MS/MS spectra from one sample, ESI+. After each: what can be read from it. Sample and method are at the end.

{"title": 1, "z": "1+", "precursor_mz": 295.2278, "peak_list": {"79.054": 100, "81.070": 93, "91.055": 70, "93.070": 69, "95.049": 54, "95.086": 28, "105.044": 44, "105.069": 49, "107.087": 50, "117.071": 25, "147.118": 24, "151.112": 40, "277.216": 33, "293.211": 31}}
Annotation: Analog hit: 8-[3-oxo-2-[(E)-pent-2-enyl]cyclopenten-1-yl]octanoic acid | CCC=CCC1=C(CCCCCCCC(=O)O)CCC1=O | [M+H]+ | delta +2.0157 | +H2. Formula C18H30O3, [M+H]+. The scaffold is a hypothesis. Retention time: 3.1 min.
Annotated peaks: m/z 79.054 C6H7+ | m/z 81.070 C6H9+ | m/z 91.055 C7H7+ | m/z 93.070 C7H9+ | m/z 95.049 C6H7O+ | m/z 95.086 C7H11+ | m/z 105.069 C8H9+ | m/z 107.087 C8H11+ | m/z 151.112 C10H15O+ | m/z 277.216 C18H29O2+

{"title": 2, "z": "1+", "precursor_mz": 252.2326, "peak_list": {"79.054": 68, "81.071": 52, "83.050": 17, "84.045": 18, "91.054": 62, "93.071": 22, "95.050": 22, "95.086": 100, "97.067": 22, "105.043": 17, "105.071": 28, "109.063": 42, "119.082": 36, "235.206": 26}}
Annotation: Composition C16H30NO+; not identified further. (p = 0.92). Retention time: 3.1 min.
Annotated peaks: m/z 79.054 C6H7+ | m/z 81.071 C6H9+ | m/z 83.050 C5H7O+ | m/z 84.045 C4H6NO+ | m/z 91.054 C7H7+ | m/z 93.071 C7H9+ | m/z 95.050 C6H7O+ | m/z 95.086 C7H11+ | m/z 105.071 C8H9+ | m/z 235.206 C16H27O+

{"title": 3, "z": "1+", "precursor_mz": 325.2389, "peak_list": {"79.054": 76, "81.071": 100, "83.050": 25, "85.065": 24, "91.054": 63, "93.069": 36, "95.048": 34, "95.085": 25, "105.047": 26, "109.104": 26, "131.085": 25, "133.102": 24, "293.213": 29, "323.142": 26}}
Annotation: Composition C19H33O4+; not identified further. (p = 1.00). Retention time: 3.1 min.
Annotated peaks: m/z 79.054 C6H7+ | m/z 81.071 C6H9+ | m/z 83.050 C5H7O+ | m/z 85.065 C5H9O+ | m/z 91.054 C7H7+ | m/z 93.069 C7H9+ | m/z 95.048 C6H7O+ | m/z 95.085 C7H11+ | m/z 131.085 C10H11+ | m/z 133.102 C10H13+ | m/z 293.213 C18H29O3+

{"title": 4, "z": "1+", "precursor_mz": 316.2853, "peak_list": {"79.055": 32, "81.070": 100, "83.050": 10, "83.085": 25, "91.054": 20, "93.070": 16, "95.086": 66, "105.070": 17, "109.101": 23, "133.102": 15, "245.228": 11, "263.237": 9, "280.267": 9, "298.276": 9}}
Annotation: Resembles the [M+NH4]+ spectrum of MG 18:2 (m/z 372.3108); the precursor differs by -C3H4O. So [M+NH4]+ of C18H34O3. Treat the relationship as a lead only. Retention time: 3.1 min.
Annotated peaks: m/z 79.055 C6H7+ | m/z 81.070 C6H9+ | m/z 83.050 C5H7O+ | m/z 83.085 C6H11+ | m/z 91.054 C7H7+ | m/z 93.070 C7H9+ | m/z 95.086 C7H11+ | m/z 105.070 C8H9+ | m/z 109.101 C8H13+ | m/z 133.102 C10H13+ | m/z 245.228 C18H29+ | m/z 263.237 C18H31O+

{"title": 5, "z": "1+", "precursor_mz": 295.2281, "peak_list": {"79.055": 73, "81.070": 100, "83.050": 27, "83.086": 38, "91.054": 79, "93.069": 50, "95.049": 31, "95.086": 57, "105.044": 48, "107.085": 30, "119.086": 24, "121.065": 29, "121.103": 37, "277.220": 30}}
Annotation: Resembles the [M+H-H2O]+ spectrum of a known compound (C=CCCCCCCCCCC=CC(O)CC(O)CO, m/z 267.2319); the precursor differs by +CO. Ion formula C18H31O3+. Treat the relationship as a lead only. Retention time: 3.1 min.
Annotated peaks: m/z 79.055 C6H7+ | m/z 81.070 C6H9+ | m/z 83.086 C6H11+ | m/z 91.054 C7H7+ | m/z 93.069 C7H9+ | m/z 95.049 C6H7O+ | m/z 95.086 C7H11+ | m/z 107.085 C8H11+ | m/z 119.086 C9H11+ | m/z 121.065 C8H9O+ | m/z 121.103 C9H13+

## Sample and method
Species: Mus musculus
MS platform: maXis
Study design: Mice were infected with Trypanosoma cruzi strains and hearts were sampled during acute and chronic infection alongside uninfected age-matched controls. Hearts were divided into sections from base to apex and extracted with aqueous and organic solvents to map metabolite changes in Chagas disease.
Sample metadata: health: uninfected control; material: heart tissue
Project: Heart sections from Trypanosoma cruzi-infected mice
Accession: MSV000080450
